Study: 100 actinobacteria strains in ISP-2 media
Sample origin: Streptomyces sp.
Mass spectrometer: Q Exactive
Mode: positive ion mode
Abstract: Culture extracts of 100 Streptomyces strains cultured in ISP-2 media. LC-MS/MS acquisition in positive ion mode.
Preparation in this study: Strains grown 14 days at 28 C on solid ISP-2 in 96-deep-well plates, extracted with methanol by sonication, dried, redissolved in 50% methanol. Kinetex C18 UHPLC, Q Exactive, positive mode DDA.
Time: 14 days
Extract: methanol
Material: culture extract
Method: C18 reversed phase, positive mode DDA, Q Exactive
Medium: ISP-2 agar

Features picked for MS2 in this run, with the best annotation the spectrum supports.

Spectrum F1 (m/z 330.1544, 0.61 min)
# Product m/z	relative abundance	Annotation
116.071	6	C5H10NO2+
117.055	8	C5H9O3+
124.076	4	C7H10NO+
134.081	3	C5H12NO3+ loss of C10H12O4
136.076	3	C8H10NO+ loss of C7H14O6
142.086	3	C7H12NO2+ loss of C8H12O5
144.065	2	C6H10NO3+ loss of C9H14O4
150.091	2	C9H12NO+ loss of C6H12O6
178.086	7	C10H12NO2+ loss of C5H12O5
196.097	9	C10H14NO3+ loss of C5H10O4
197.081	12	C10H13O4+ loss of C5H11NO3
214.071	14	C9H12NO5+ loss of C6H12O2
214.107	34	C10H16NO4+ loss of C5H8O3
234.112	2	C13H16NO3+ loss of C2H8O4
240.123	3	C12H18NO4+ loss of C3H6O3
252.123	13	C13H18NO4+ loss of C2H6O3
270.134	9	C13H20NO5+ loss of C2H4O2
294.134	10	C15H20NO5+ loss of 2 H2O
300.144	2	C14H22NO6+ loss of CH2O
312.144	36	C15H22NO6+ loss of H2O
313.148	3
330.155	100	C15H24NO7+ precursor
What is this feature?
Composition C15H24NO7+; not identified further.

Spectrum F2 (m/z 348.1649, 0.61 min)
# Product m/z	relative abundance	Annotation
116.071	19	C5H10NO2+
117.055	29	C5H9O3+
124.076	8	C7H10NO+
134.081	100	C5H12NO3+
142.086	22	C7H12NO2+
150.091	11	C9H12NO+ loss of C6H14O7
152.057	15
154.086	7	C8H12NO2+ loss of C7H14O6
178.086	22	C10H12NO2+ loss of C5H14O6
184.097	9	C9H14NO3+ loss of C6H12O5
196.097	10	C10H14NO3+ loss of C5H12O5
197.081	8	C10H13O4+ loss of C5H13NO4
201.123	21
214.107	36	C10H16NO4+ loss of C5H10O4
232.118	41	C10H18NO5+ loss of C5H8O3
240.123	12	C12H18NO4+ loss of C3H8O4
250.128	69	C10H20NO6+ loss of C5H6O2
294.134	6	C15H20NO5+ loss of 3 H2O
300.144	42	C14H22NO6+ loss of CH4O2
312.144	24	C15H22NO6+ loss of 2 H2O
330.155	41	C15H24NO7+ loss of H2O
348.165	23	C15H26NO8+ precursor
Identity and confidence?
Tentative composition C15H26NO8+.

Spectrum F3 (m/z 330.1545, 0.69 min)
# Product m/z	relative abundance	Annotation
116.070	6	C5H10NO2+
117.054	5	C5H9O3+
124.075	3	C7H10NO+
134.080	4	C5H12NO3+ loss of C10H12O4
136.075	3	C8H10NO+ loss of C7H14O6
142.086	3	C7H12NO2+ loss of C8H12O5
154.085	2	C8H12NO2+ loss of C7H12O5
178.086	5	C10H12NO2+ loss of C5H12O5
196.097	6	C10H14NO3+ loss of C5H10O4
197.081	11	C10H13O4+ loss of C5H11NO3
214.107	23	C10H16NO4+ loss of C5H8O3
222.112	3	C12H16NO3+ loss of C3H8O4
234.113	4	C13H16NO3+ loss of C2H8O4
240.123	4	C12H18NO4+ loss of C3H6O3
252.123	29	C13H18NO4+ loss of C2H6O3
269.150	3
270.134	10	C13H20NO5+ loss of C2H4O2
294.133	13	C15H20NO5+ loss of 2 H2O
300.144	3	C14H22NO6+ loss of CH2O
312.144	37	C15H22NO6+ loss of H2O
313.148	4
330.155	100	C15H24NO7+ precursor
Best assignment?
Composition C15H24NO7+; not identified further.

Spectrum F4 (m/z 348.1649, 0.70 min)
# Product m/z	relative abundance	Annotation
116.071	16	C5H10NO2+
117.055	23	C5H9O3+
134.081	92	C5H12NO3+
136.076	6	C8H10NO+
142.086	14	C7H12NO2+
150.091	19	C9H12NO+ loss of C6H14O7
172.097	7	C8H14NO3+ loss of C7H12O5
178.086	31	C10H12NO2+ loss of C5H14O6
184.097	11	C9H14NO3+ loss of C6H12O5
196.097	10	C10H14NO3+ loss of C5H12O5
201.123	9
214.107	38	C10H16NO4+ loss of C5H10O4
232.118	45	C10H18NO5+ loss of C5H8O3
240.123	7	C12H18NO4+ loss of C3H8O4
250.128	100	C10H20NO6+ loss of C5H6O2
251.132	7
271.165	9
300.144	70	C14H22NO6+ loss of CH4O2
301.148	7
312.144	20	C15H22NO6+ loss of 2 H2O
330.155	39	C15H24NO7+ loss of H2O
348.165	18	C15H26NO8+ precursor
Which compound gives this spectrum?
Tentative composition C15H26NO8+.

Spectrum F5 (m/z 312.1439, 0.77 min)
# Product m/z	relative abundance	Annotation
116.071	4
136.076	3
150.091	23	C9H12NO+ loss of C6H10O5
169.134	9
178.086	100	C10H12NO2+ loss of C5H10O4
180.088	4
195.113	4
196.097	10	C10H14NO3+ loss of C5H8O3
197.128	7
213.123	3
214.107	6	C10H16NO4+ loss of C5H6O2
234.113	4
252.123	3
276.123	6	C15H18NO4+ loss of 2 H2O
277.154	2
294.133	20	C15H20NO5+ loss of H2O
295.165	12
312.144	66	C15H22NO6+ precursor
What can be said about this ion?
Composition C15H22NO6+; not identified further.

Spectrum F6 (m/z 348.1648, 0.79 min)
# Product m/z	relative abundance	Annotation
116.071	11	C5H10NO2+
117.055	16	C5H9O3+
124.076	5	C7H10NO+
134.081	61	C5H12NO3+
136.076	3
150.091	7	C9H12NO+ loss of C6H14O7
154.086	4
172.097	3
178.086	10	C10H12NO2+ loss of C5H14O6
184.097	6	C9H14NO3+ loss of C6H12O5
190.107	4
196.097	6	C10H14NO3+ loss of C5H12O5
201.123	5
214.107	20	C10H16NO4+ loss of C5H10O4
232.118	36	C10H18NO5+ loss of C5H8O3
233.121	3
250.128	100	C10H20NO6+ loss of C5H6O2
251.132	6
300.144	41	C14H22NO6+ loss of CH4O2
312.144	15	C15H22NO6+ loss of 2 H2O
330.155	23	C15H24NO7+ loss of H2O
348.165	19	C15H26NO8+ precursor
Best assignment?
Tentative composition C15H26NO8+.

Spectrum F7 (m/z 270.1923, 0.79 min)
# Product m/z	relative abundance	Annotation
116.071	1
123.080	1
148.112	1
170.081	2
178.086	1
182.165	1
183.149	3	C10H19N2O+ loss of C2H5N3O
210.160	2	C11H20N3O+ loss of CH4N2O
211.144	40	C11H19N2O2+ loss of CH5N3
212.148	2
228.170	1
229.154	1
252.123	1
253.166	14	C12H21N4O2+ loss of NH3
270.192	100	C12H24N5O2+ precursor
Which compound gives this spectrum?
C12H24N5O2+; most likely C12H23N5O2 as [M+H]+. No structure assigned. Likely class: Carboxylic acids and derivatives.
Structure candidates for C12H23N5O2 [M+H]+, most likely first: cyclo(L-Leu-Arg), CC(C)CC1NC(=O)C(CCCNC(=N)N)NC1=O: 42%; CCC(C)C1NC(=O)C(CCCNC(=N)N)NC1=O (in silico): 4%; not listed: 54%

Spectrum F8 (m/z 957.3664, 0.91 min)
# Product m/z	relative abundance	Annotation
126.055	13	C6H8NO2+
138.055	44	C7H8NO2+
144.066	5	C6H10NO3+
168.066	27	C8H10NO3+
186.076	39	C8H12NO4+
204.087	100	C8H14NO5+
205.090	4
222.097	9	C8H16NO6+
276.108	14	C11H18NO7+
479.188	3
What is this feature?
Composition C38H61N4O24+; not identified further. Likely class: Organooxygen compounds.
Structure candidates, most likely first: CC(=O)NC1C(OC2C(CO)OC(OC3C(CO)OC(OC4C5COC(O5)C(NC(C)=O)C4OC(C)C(=O)O)C(NC(C)=O)C3O)C(NC(C)=O)C2OC(C)C(=O)O)OC(CO)C(O)C1O as [M+H]+: 27%; opyranose, CC(=O)NC1C(OC2C(CO)OC(OC3C(CO)OC(OC4C(CO)OC(O)C(NC(C)=O)C4OC(C)C(=O)O)C(NC(C)=O)C3O)C(NC(C)=O)C2OC(C)C(=O)O)OC(CO)C(O)C1O as [M+H-H2O]+: 11%; CC(=O)NC1C(O)OC(CO)C(OC2OC(CO)C(OC3OC(CO)C(OC4OC(CO)C(O)C(OC(C)C(=O)O)C4NC(C)=O)C(O)C3NC(C)=O)C(OC(C)C(=O)O)C2NC(C)=O)C1O as [M+H-H2O]+: 8%; not listed: 54%
